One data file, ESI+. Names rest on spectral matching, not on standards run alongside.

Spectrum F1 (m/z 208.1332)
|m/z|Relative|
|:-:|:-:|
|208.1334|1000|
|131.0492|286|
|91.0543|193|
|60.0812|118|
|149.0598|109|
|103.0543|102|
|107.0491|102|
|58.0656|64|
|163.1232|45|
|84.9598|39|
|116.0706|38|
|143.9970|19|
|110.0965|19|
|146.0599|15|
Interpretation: Ion formula C12H18NO2+; adduct and structure open. Estimated probability 1.00. RT = 0.7 min.
Peaks:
  58.0656 C3H8N+
  60.0812 C3H10N+
  91.0543 C7H7+
  103.0543 C8H7+
  107.0491 C7H7O+
  110.0965 C7H12N+ (C5H6O2 lost)
  116.0706 C5H10NO2+ (C7H8 lost)
  131.0492 C9H7O+ (C3H11NO lost)
  146.0599 C9H8NO+ (C3H10O lost)
  149.0598 C9H9O2+ (C3H9N lost)
  208.1334 precursor

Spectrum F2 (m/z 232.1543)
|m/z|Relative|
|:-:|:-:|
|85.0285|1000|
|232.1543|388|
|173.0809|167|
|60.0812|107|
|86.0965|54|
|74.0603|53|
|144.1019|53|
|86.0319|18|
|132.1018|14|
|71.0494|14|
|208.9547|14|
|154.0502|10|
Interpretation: Lipid CAR 4:0 (C11H22NO4, [M]+), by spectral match. (acylcarnitine). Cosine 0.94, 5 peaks. RT = 0.6 min.
Peaks:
  60.0812 C3H10N+
  71.0494 C4H7O+
  85.0285 C4H5O2+
  144.1019 C7H14NO2+ (C4H8O2 lost)
  173.0809 C8H13O4+ (C3H9N lost)
  232.1543 precursor

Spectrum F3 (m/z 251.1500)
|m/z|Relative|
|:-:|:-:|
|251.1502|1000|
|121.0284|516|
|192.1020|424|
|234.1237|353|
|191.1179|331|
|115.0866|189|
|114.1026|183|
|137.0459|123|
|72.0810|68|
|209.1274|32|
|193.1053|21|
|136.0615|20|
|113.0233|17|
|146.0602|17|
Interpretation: Ion formula C12H19N4O2+; adduct and structure open. Estimated probability 1.00. RT = 0.7 min.
Peaks:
  72.0810 C4H10N+
  114.1026 C5H12N3+
  115.0866 C5H11N2O+
  121.0284 C7H5O2+
  137.0459 C5H5N4O+
  191.1179 C11H15N2O+ (CH4N2O lost)
  192.1020 C11H14NO2+ (CH5N3 lost)
  209.1274 C11H17N2O2+ (CH2N2 lost)
  234.1237 C12H16N3O2+ (NH3 lost)
  251.1502 precursor

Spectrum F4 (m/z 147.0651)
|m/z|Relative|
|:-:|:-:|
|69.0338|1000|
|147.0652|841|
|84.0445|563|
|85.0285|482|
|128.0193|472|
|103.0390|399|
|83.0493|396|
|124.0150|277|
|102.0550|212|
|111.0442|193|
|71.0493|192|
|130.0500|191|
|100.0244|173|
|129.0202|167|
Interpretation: Ion formula C6H11O4+; adduct and structure open. Possibly formed in the source. Estimated probability 1.00. RT = 0.6 min.
Peaks:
  69.0338 C4H5O+ (C2H6O3 lost)
  71.0493 C4H7O+ (C2H4O3 lost)
  83.0493 C5H7O+ (CH2O2 + H2O lost)
  85.0285 C4H5O2+ (C2H6O2 lost)
  103.0390 C4H7O3+ (C2H4O lost)
  111.0442 C6H7O2+ (2 H2O lost)
  147.0652 precursor

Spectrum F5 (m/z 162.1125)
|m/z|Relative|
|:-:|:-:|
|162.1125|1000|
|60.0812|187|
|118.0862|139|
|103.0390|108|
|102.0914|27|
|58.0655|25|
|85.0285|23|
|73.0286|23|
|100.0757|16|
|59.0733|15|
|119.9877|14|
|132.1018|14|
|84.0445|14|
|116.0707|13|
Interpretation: Ion formula C7H16NO3+; adduct and structure open. Estimated probability 1.00. RT = 0.2 min.
Peaks:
  58.0655 C3H8N+
  60.0812 C3H10N+
  73.0286 C3H5O2+ (C4H11NO lost)
  84.0445 C4H6NO+ (C3H10O2 lost)
  85.0285 C4H5O2+ (C3H11NO lost)
  100.0757 C5H10NO+ (C2H6O2 lost)
  102.0914 C5H12NO+ (C2H4O2 lost)
  103.0390 C4H7O3+ (C3H9N lost)
  116.0707 C5H10NO2+ (C2H6O lost)
  118.0862 C5H12NO2+ (C2H4O lost)
  132.1018 C6H14NO2+ (CH2O lost)
  162.1125 precursor

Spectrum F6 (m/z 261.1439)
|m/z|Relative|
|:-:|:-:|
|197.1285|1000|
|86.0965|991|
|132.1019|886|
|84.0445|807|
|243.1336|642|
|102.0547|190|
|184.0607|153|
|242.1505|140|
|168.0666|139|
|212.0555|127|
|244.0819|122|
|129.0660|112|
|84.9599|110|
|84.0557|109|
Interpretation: Likely formula C11H20N2O5 ([M+H]+, ion C11H21N2O5+). Class: Carboxylic acids and derivatives. Estimated probability 0.96. RT = 0.6 min.
Peaks:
  84.0445 C4H6NO+
  86.0965 C5H12N+
  102.0547 C4H8NO2+
  129.0660 C5H9N2O2+
  132.1019 C6H14NO2+
  168.0666 C8H10NO3+ (C3H11NO2 lost)
  184.0607 C8H10NO4+ (C3H11NO lost)
  197.1285 C10H17N2O2+ (CH2O2 + H2O lost)
  243.1336 C11H19N2O4+ (H2O lost)
Structure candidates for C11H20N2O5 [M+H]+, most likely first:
  glutamylisoleucine, CCC(C)C(NC(=O)C(N)CCC(=O)O)C(=O)O: 43%
  Glu-Leu, CC(C)CC(NC(=O)C(N)CCC(=O)O)C(=O)O: 3%
  gamma-Glu-Ile, CCC(C)C(NC(=O)CCC(N)C(=O)O)C(=O)O: 3%
  other: 51%

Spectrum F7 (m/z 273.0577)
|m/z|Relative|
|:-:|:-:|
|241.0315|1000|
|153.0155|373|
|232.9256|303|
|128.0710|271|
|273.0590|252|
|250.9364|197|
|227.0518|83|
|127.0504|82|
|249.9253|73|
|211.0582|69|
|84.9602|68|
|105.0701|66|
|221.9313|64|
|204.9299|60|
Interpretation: Likely formula C9H14O8 ([M+Na]+, ion C9H14NaO8+). Another ion of the same compound would help confirm this. Estimated probability 0.90. RT = 0.7 min.
Peaks:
  153.0155 C5H6NaO4+
  211.0582 C8H12NaO5+ (CH2O3 lost)
  227.0518 C8H12NaO6+ (CH2O2 lost)
  241.0315 C8H10NaO7+ (CH4O lost)
  273.0590 precursor

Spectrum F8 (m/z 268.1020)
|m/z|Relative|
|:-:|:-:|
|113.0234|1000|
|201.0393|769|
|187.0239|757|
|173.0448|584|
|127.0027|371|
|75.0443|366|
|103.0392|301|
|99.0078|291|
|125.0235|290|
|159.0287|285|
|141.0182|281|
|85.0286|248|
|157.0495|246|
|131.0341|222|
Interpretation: Likely formula C9H14O8 ([M+NH4]+, ion C9H18NO8+). Estimated probability 0.98. RT = 0.7 min.
Peaks:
  75.0443 C3H7O2+
  85.0286 C4H5O2+
  99.0078 C4H3O3+
  103.0392 C4H7O3+
  113.0234 C5H5O3+
  125.0235 C6H5O3+
  127.0027 C5H3O4+
  131.0341 C5H7O4+
  141.0182 C6H5O4+
  157.0495 C7H9O4+
  159.0287 C6H7O5+
  173.0448 C7H9O5+ (C2H9NO3 lost)
  187.0239 C7H7O6+ (C2H11NO2 lost)
  201.0393 C8H9O6+ (CH9NO2 lost)

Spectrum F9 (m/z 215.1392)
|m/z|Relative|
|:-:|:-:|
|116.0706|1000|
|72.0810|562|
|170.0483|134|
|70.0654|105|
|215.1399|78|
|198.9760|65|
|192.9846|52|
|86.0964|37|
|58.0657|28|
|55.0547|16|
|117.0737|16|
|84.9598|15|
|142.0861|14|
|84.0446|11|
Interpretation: Valylproline, C10H18N2O3, [M+H]+, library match (level 2). SMILES CC(C)C(N)C(=O)N1CCCC1C(=O)O Isomers are not excluded. Class: Carboxylic acids and derivatives. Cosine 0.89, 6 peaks. RT = 0.6 min.
Peaks:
  55.0547 C4H7+
  70.0654 C4H8N+ pyrrolinium (proline/pyrrolidine immonium)
  72.0810 C4H10N+ valine immonium
  84.0446 C4H6NO+
  86.0964 C5H12N+
  116.0706 C5H10NO2+ from *N1CCCC1C(=O)O
  215.1399 precursor

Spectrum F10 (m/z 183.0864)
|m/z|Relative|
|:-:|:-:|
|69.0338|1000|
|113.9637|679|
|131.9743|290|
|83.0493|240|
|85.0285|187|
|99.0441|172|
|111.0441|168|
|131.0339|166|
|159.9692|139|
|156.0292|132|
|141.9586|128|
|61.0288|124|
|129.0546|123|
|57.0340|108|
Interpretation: Likely formula C6H14O6 ([M+H]+, ion C6H15O6+). Estimated probability 0.98. RT = 0.5 min.
Peaks:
  57.0340 C3H5O+
  61.0288 C2H5O2+
  69.0338 C4H5O+
  83.0493 C5H7O+
  85.0285 C4H5O2+ (C2H10O4 lost)
  99.0441 C5H7O2+ (CH8O4 lost)
  111.0441 C6H7O2+ (H8O4 lost)
  129.0546 C6H9O3+ (3 H2O lost)
  131.0339 C5H7O4+ (CH8O2 lost)
Structure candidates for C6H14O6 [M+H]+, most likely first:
  Mannitol, OCC(O)C(O)C(O)C(O)CO: 40%
  other: 60%

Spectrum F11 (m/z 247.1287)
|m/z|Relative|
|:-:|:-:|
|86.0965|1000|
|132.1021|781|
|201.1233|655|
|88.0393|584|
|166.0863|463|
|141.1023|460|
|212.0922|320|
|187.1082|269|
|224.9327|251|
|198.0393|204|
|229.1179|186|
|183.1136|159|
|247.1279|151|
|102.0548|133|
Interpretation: Tentative: aspartylleucine (C10H18N2O5, [M+H]+), CC(C)CC(NC(=O)C(N)CC(=O)O)C(=O)O, or a close isomer. (Organic acids and derivatives / Carboxylic acids and derivatives). RT = 0.6 min.
Peaks:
  86.0965 C5H12N+
  88.0393 C3H6NO2+
  132.1021 C6H14NO2+
  141.1023 C7H13N2O+
  166.0863 C9H12NO2+ (CH7NO3 lost)
  183.1136 C9H15N2O2+ (CH2O2 + H2O lost)
  187.1082 C8H15N2O3+ (C2H4O2 lost)
  201.1233 C9H17N2O3+ (CH2O2 lost)
  212.0922 C10H14NO4+ (H2O + NH3 lost)
  229.1179 C10H17N2O4+ (H2O lost)
  247.1279 precursor

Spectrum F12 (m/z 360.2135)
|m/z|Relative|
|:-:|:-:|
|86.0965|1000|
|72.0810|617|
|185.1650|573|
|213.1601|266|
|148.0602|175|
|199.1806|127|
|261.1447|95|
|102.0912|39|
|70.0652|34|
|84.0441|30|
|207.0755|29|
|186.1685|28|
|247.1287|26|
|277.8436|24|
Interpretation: Likely formula C16H29N3O6 ([M+H]+, ion C16H30N3O6+). Class: Polypeptides. Estimated probability 0.97. RT = 0.8 min.
Peaks:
  72.0810 C4H10N+
  86.0965 C5H12N+
  148.0602 C5H10NO4+
  185.1650 C10H21N2O+
  199.1806 C11H23N2O+
  213.1601 C11H21N2O2+
  261.1447 C11H21N2O5+ (C5H9NO lost)
Structure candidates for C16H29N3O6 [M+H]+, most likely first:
  Ile-Val-Glu, CCC(C)C(N)C(=O)NC(C(=O)NC(CCC(=O)O)C(=O)O)C(C)C: 48%
  Leu-Val-Glu, CC(C)CC(N)C(=O)NC(C(=O)NC(CCC(=O)O)C(=O)O)C(C)C: 6%
  Val-Ile-Glu, CCC(C)C(NC(=O)C(N)C(C)C)C(=O)NC(CCC(=O)O)C(=O)O: 4%
  other: 42%

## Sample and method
Source given for the study: environmental samples
Instrument: Q Exactive
Preparation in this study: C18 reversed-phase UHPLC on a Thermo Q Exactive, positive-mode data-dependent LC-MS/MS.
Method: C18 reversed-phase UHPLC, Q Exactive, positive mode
Data set: EMP 500 Metabolomics
